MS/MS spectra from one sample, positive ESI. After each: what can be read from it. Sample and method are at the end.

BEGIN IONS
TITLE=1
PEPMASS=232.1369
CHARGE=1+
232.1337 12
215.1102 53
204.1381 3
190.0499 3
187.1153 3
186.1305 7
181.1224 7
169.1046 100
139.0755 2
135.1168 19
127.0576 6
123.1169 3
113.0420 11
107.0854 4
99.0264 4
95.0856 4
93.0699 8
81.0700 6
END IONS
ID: The ion is C11H22NO2S+. Likely class: Carboxylic acids and derivatives. Estimated probability 0.99. Retention time: 5.1 min.
Peaks: 215.1102: C11H19O2S+ | 186.1305: C10H20NS+ | 181.1224: C11H17O2+ | 169.1046: C10H17S+ | 135.1168: C10H15+ | 127.0576: C7H11S+ | 113.0420: C6H9S+ | 107.0854: C8H11+ | 99.0264: C5H7S+ | 93.0699: C7H9+ | 81.0700: C6H9+

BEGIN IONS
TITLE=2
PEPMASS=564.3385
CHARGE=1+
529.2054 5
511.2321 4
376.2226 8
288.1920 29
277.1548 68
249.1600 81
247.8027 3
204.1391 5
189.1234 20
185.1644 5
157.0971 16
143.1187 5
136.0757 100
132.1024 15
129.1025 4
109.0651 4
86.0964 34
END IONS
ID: C28H46N5O7+; most likely C28H45N5O7 as [M+H]+. No structure assigned. Estimated probability 0.99. Retention time: 5.4 min.
Peaks: 376.2226: C20H30N3O4+ | 288.1920: C13H26N3O4+ | 277.1548: C15H21N2O3+ | 249.1600: C14H21N2O2+ | 204.1391: C13H18NO+ | 189.1234: C8H17N2O3+ | 185.1644: C10H21N2O+ | 157.0971: C7H13N2O2+ | 143.1187: C7H15N2O+ | 136.0757: C8H10NO+ | 132.1024: C6H14NO2+ | 86.0964: C5H12N+

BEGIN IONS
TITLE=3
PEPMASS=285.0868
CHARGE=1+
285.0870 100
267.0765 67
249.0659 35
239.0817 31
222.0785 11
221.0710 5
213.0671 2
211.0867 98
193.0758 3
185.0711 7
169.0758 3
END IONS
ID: C15H13N2O4+; most likely C15H12N2O4 as [M+H]+. No structure assigned. Likely class: Harmala alkaloids. Estimated probability 0.97. Retention time: 6.4 min.
Peaks: 285.0870: C15H13N2O4+ (precursor) | 267.0765: C15H11N2O3+ | 249.0659: C15H9N2O2+ | 239.0817: C14H11N2O2+ | 222.0785: C14H10N2O+• | 221.0710: C14H9N2O+ | 211.0867: C13H11N2O+ | 185.0711: C11H9N2O+

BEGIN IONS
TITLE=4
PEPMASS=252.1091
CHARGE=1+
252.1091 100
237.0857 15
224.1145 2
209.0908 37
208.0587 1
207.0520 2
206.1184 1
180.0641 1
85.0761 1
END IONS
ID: Best ion formula, uncertain: C10H14N5O3+. Estimated probability 0.69. Retention time: 6.0 min.
Peaks: 252.1091: C10H14N5O3+ (precursor) | 237.0857: C9H11N5O3+• | 224.1145: C9H14N5O2+ | 209.0908: C8H11N5O2+• | 207.0520: C8H7N4O3+

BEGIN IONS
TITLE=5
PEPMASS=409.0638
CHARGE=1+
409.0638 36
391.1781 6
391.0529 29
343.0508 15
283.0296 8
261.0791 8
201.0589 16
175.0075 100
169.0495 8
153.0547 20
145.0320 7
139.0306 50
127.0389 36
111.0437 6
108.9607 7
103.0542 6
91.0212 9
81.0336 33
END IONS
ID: Formula C14H10F2N8O3S ([M+H]+), rings plus double bonds: 13. No structure assigned. Retention time: 5.3 min.
Peaks: 409.0638: C14H11F2N8O3S+ (precursor) | 391.0529: C14H9F2N8O2S+ | 201.0589: C7H7F2N4O+ | 111.0437: C6H7O2+ | 103.0542: C8H7+ | 91.0212: C3H7OS+

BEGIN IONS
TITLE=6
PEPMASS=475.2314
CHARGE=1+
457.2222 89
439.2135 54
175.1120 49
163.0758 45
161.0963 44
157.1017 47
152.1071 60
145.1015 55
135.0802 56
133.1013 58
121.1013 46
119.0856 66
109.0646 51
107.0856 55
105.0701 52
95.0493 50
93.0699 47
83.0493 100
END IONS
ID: The ion is C26H35O8+. Estimated probability 0.94. Retention time: 7.0 min.
Peaks: 457.2222: C26H33O7+ | 175.1120: C12H15O+ | 163.0758: C10H11O2+ | 161.0963: C11H13O+ | 157.1017: C12H13+ | 145.1015: C11H13+ | 135.0802: C9H11O+ | 133.1013: C10H13+ | 121.1013: C9H13+ | 119.0856: C9H11+ | 109.0646: C7H9O+ | 107.0856: C8H11+ | 105.0701: C8H9+ | 95.0493: C6H7O+ | 93.0699: C7H9+ | 83.0493: C5H7O+
Structure candidates for C26H34O8 [M+H]+, most likely first: Terretonin D, C=C1CC2C3(C)CCC(=O)C(C)(C)C3C(=O)C(O)C2(C)C2C(=O)OC(C)(C(=O)OC)C(=O)C12C 0.24 | Picrasin A, COC1=CC(C)C2CC3OC(=O)CC4C(C)(C(=O)C5COC(=O)C5)CC(O)C(C2(C)C1=O)C34C 0.15 | Terreustoxin E, C=C1CC2C3(C)CCC(=O)C(C)(C)C3C(=O)C(O)C2(C)C2(C(=O)OC)C(=O)C(C)OC(=O)C12C 0.10 | something else 0.51

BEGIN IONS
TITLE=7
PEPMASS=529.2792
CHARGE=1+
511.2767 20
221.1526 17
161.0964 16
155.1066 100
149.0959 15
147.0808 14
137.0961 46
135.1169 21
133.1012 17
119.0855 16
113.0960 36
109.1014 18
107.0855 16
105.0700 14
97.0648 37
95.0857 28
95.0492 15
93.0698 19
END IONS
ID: The ion is C30H41O8+. Estimated probability 0.98. Retention time: 6.4 min.
Peaks: 221.1526: C14H21O2+ | 161.0964: C11H13O+ | 155.1066: C9H15O2+ | 149.0959: C10H13O+ | 147.0808: C10H11O+ | 137.0961: C9H13O+ | 135.1169: C10H15+ | 133.1012: C10H13+ | 119.0855: C9H11+ | 113.0960: C7H13O+ | 109.1014: C8H13+ | 107.0855: C8H11+ | 105.0700: C8H9+ | 97.0648: C6H9O+ | 95.0857: C7H11+ | 95.0492: C6H7O+ | 93.0698: C7H9+

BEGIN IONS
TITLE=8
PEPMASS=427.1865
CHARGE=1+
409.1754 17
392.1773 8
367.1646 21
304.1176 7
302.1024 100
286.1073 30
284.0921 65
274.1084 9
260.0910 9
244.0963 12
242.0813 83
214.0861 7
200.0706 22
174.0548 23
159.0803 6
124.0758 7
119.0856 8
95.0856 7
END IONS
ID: The ion is C23H27N2O6+. Estimated probability 1.00. Retention time: 6.5 min.
Peaks: 409.1754: C23H25N2O5+ | 367.1646: C21H23N2O4+ | 304.1176: C16H18NO5+ | 302.1024: C16H16NO5+ | 286.1073: C16H16NO4+ | 284.0921: C16H14NO4+ | 274.1084: C15H16NO4+ | 260.0910: C14H14NO4+ | 244.0963: C14H14NO3+ | 242.0813: C14H12NO3+ | 214.0861: C13H12NO2+ | 200.0706: C12H10NO2+ | 174.0548: C10H8NO2+ | 159.0803: C11H11O+ | 124.0758: C7H10NO+ | 119.0856: C9H11+ | 95.0856: C7H11+

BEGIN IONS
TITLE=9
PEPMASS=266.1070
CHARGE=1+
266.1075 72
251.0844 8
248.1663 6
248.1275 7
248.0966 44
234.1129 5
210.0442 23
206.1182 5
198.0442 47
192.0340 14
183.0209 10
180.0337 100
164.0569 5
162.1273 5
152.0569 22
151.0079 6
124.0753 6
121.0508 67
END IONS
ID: C11H16N5OS+; most likely C11H15N5OS as [M+H]+. No structure assigned. Likely class: Imidazopyrimidines. Estimated probability 0.92. Retention time: 5.6 min.
Peaks: 266.1075: C11H16N5OS+ (precursor) | 248.0966: C11H14N5S+ | 210.0442: C7H8N5OS+ | 198.0442: C6H8N5OS+ | 192.0340: C7H6N5S+ | 180.0337: C6H6N5S+ | 164.0569: C6H6N5O+ | 152.0569: C5H6N5O+ | 151.0079: C5H3N4S+ | 124.0753: C7H10NO+ | 121.0508: C5H5N4+
Structure candidates for C11H15N5OS [M+H]+, most likely first: CC(C)=CCNc1nc(S(C)=O)nc2nc[nH]c12 (in silico) 0.21 | something else 0.79

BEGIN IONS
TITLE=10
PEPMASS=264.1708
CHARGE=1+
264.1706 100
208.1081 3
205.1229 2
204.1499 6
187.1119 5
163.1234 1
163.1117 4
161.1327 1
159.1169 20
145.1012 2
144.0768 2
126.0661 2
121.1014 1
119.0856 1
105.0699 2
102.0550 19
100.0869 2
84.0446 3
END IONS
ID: The ion is C14H22N3O2+. This ion alone may not settle the call. Estimated probability 0.90. Retention time: 5.1 min.
Peaks: 264.1706: C14H22N3O2+ (precursor) | 208.1081: C10H14N3O2+ | 205.1229: C13H17O2+ | 204.1499: C12H18N3+ | 187.1119: C13H15O+ | 163.1234: C10H15N2+ | 163.1117: C11H15O+ | 161.1327: C12H17+ | 159.1169: C12H15+ | 145.1012: C11H13+ | 144.0768: C5H10N3O2+ | 126.0661: C5H8N3O+ | 121.1014: C9H13+ | 119.0856: C9H11+ | 105.0699: C8H9+ | 102.0550: C4H8NO2+ | 100.0869: C4H10N3+ | 84.0446: C4H6NO+

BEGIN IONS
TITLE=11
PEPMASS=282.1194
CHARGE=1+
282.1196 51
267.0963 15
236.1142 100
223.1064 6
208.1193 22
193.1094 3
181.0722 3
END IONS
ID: C11H16N5O4+; most likely C11H15N5O4 as [M+H]+. No structure assigned. Estimated probability 0.96. Retention time: 7.0 min.
Peaks: 282.1196: C11H16N5O4+ (precursor) | 267.0963: C10H13N5O4+• | 236.1142: C10H14N5O2+ | 208.1193: C9H14N5O+

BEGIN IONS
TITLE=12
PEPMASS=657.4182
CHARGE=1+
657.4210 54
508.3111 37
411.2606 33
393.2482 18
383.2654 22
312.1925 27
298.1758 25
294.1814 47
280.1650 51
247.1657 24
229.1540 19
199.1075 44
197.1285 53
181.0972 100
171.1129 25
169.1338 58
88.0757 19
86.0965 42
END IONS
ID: C31H57N6O9+; most likely C31H56N6O9 as [M+H]+. No structure assigned. Estimated probability 0.96. Retention time: 5.7 min.
Peaks: 657.4210: C31H57N6O9+ (precursor) | 508.3111: C25H42N5O6+ | 411.2606: C20H35N4O5+ | 312.1925: C15H26N3O4+ | 298.1758: C14H24N3O4+ | 294.1814: C15H24N3O3+ | 280.1650: C14H22N3O3+ | 229.1540: C11H21N2O3+ | 199.1075: C9H15N2O3+ | 197.1285: C10H17N2O2+ | 181.0972: C9H13N2O2+ | 171.1129: C8H15N2O2+ | 169.1338: C9H17N2O+ | 88.0757: C4H10NO+ | 86.0965: C5H12N+

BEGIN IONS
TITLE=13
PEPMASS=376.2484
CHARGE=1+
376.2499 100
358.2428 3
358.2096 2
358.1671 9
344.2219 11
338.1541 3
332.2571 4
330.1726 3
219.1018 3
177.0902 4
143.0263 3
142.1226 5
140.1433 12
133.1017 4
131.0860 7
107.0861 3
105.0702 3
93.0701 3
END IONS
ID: The ion is C22H34NO4+. Estimated probability 0.92. Retention time: 5.8 min.
Peaks: 376.2499: C22H34NO4+ (precursor) | 344.2219: C21H30NO3+ | 332.2571: C21H34NO2+ | 219.1018: C13H15O3+ | 177.0902: C11H13O2+ | 142.1226: C8H16NO+ | 140.1433: C9H18N+ | 133.1017: C10H13+ | 131.0860: C10H11+ | 107.0861: C8H11+ | 105.0702: C8H9+ | 93.0701: C7H9+

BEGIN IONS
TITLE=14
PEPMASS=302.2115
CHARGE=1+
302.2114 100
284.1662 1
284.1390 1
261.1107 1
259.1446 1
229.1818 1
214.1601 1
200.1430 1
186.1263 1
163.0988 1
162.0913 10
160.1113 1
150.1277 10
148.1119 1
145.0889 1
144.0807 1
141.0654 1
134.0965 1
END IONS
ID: The ion is C19H28NO2+. Estimated probability 0.93. Retention time: 5.2 min.
Peaks: 302.2114: C19H28NO2+ (precursor) | 200.1430: C14H18N+ | 163.0988: C10H13NO+• | 162.0913: C10H12NO+ | 160.1113: C11H14N+ | 150.1277: C10H16N+ | 148.1119: C10H14N+ | 144.0807: C10H10N+ | 134.0965: C9H12N+

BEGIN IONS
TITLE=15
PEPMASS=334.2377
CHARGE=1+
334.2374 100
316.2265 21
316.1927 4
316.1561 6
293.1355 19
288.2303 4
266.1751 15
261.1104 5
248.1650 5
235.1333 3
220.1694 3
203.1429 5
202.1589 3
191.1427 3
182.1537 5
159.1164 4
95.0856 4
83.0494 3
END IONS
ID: The ion is C20H32NO3+. Estimated probability 0.94. Retention time: 5.5 min.
Peaks: 334.2374: C20H32NO3+ (precursor) | 316.2265: C20H30NO2+ | 266.1751: C15H24NO3+ | 248.1650: C15H22NO2+ | 235.1333: C14H19O3+ | 220.1694: C14H22NO+ | 203.1429: C14H19O+ | 202.1589: C14H20N+ | 191.1427: C13H19O+ | 182.1537: C11H20NO+ | 159.1164: C12H15+ | 95.0856: C7H11+ | 83.0494: C5H7O+

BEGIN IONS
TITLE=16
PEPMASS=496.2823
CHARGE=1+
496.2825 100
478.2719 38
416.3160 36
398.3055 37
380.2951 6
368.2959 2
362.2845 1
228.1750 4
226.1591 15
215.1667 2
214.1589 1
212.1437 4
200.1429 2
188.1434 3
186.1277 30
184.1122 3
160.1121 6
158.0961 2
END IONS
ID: The ion is best explained as C26H43NO6P+. Retention time: 5.6 min.
Peaks: 496.2825: C26H43NO6P+ (precursor) | 478.2719: C26H41NO5P+ | 416.3160: C26H42NO3+ | 398.3055: C26H40NO2+ | 228.1750: C16H22N+ | 226.1591: C16H20N+ | 212.1437: C15H18N+ | 200.1429: C14H18N+ | 188.1434: C13H18N+ | 186.1277: C13H16N+ | 184.1122: C13H14N+ | 160.1121: C11H14N+ | 158.0961: C11H12N+

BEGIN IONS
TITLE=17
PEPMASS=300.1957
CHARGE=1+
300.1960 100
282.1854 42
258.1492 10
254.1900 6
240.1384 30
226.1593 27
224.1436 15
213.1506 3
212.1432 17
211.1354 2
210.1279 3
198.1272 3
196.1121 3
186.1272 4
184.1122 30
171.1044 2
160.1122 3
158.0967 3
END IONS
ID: C19H26NO2+; most likely C19H25NO2 as [M+H]+. No structure assigned. Estimated probability 0.86. Retention time: 6.6 min.
Peaks: 300.1960: C19H26NO2+ (precursor) | 282.1854: C19H24NO+ | 258.1492: C16H20NO2+ | 254.1900: C18H24N+ | 240.1384: C16H18NO+ | 226.1593: C16H20N+ | 224.1436: C16H18N+ | 212.1432: C15H18N+ | 210.1279: C15H16N+ | 198.1272: C14H16N+ | 196.1121: C14H14N+ | 186.1272: C13H16N+ | 184.1122: C13H14N+ | 160.1122: C11H14N+ | 158.0967: C11H12N+

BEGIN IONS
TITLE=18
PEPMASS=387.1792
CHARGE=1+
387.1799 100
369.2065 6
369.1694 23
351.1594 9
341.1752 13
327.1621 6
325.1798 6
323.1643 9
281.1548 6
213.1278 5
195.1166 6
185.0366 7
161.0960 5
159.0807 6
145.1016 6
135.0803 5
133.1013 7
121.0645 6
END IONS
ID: The ion is C22H27O6+. Estimated probability 0.96. Retention time: 6.4 min.
Peaks: 387.1799: C22H27O6+ (precursor) | 369.1694: C22H25O5+ | 351.1594: C22H23O4+ | 341.1752: C21H25O4+ | 325.1798: C21H25O3+ | 323.1643: C21H23O3+ | 281.1548: C19H21O2+ | 213.1278: C15H17O+ | 195.1166: C15H15+ | 161.0960: C11H13O+ | 159.0807: C11H11O+ | 145.1016: C11H13+ | 135.0803: C9H11O+ | 133.1013: C10H13+ | 121.0645: C8H9O+

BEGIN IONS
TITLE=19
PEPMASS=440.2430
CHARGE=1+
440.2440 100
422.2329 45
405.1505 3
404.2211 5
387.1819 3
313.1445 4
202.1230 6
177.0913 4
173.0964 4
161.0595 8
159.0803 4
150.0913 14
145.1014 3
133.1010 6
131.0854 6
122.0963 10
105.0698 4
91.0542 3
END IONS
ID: The ion is C26H34NO5+. Estimated probability 1.00. Retention time: 5.7 min.
Peaks: 440.2440: C26H34NO5+ (precursor) | 422.2329: C26H32NO4+ | 404.2211: C26H30NO3+ | 313.1445: C19H21O4+ | 202.1230: C13H16NO+ | 177.0913: C11H13O2+ | 173.0964: C12H13O+ | 161.0595: C10H9O2+ | 159.0803: C11H11O+ | 150.0913: C9H12NO+ | 145.1014: C11H13+ | 133.1010: C10H13+ | 131.0854: C10H11+ | 122.0963: C8H12N+ | 105.0698: C8H9+ | 91.0542: C7H7+

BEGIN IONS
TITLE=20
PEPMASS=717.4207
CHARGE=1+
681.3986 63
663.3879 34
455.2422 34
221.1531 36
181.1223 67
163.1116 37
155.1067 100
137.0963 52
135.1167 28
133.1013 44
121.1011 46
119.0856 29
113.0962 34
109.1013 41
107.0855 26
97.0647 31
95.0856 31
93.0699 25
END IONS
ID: The ion is C40H61O11+. Estimated probability 0.97. Retention time: 5.8 min.
Peaks: 681.3986: C40H57O9+ | 663.3879: C40H55O8+ | 455.2422: C27H35O6+ | 221.1531: C14H21O2+ | 181.1223: C11H17O2+ | 163.1116: C11H15O+ | 155.1067: C9H15O2+ | 137.0963: C9H13O+ | 135.1167: C10H15+ | 133.1013: C10H13+ | 121.1011: C9H13+ | 119.0856: C9H11+ | 113.0962: C7H13O+ | 109.1013: C8H13+ | 107.0855: C8H11+ | 97.0647: C6H9O+ | 95.0856: C7H11+ | 93.0699: C7H9+

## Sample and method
Source given for the study: environmental samples
Mass spectrometer: Q Exactive
Study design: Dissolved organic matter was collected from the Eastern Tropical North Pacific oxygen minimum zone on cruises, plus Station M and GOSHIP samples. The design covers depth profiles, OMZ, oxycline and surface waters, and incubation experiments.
Extract: solid phase extraction (PPL), methanol
Setting: oxycline
Material: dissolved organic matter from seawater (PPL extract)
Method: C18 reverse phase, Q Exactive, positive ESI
Title: Lab ETNP 2017 and 2018
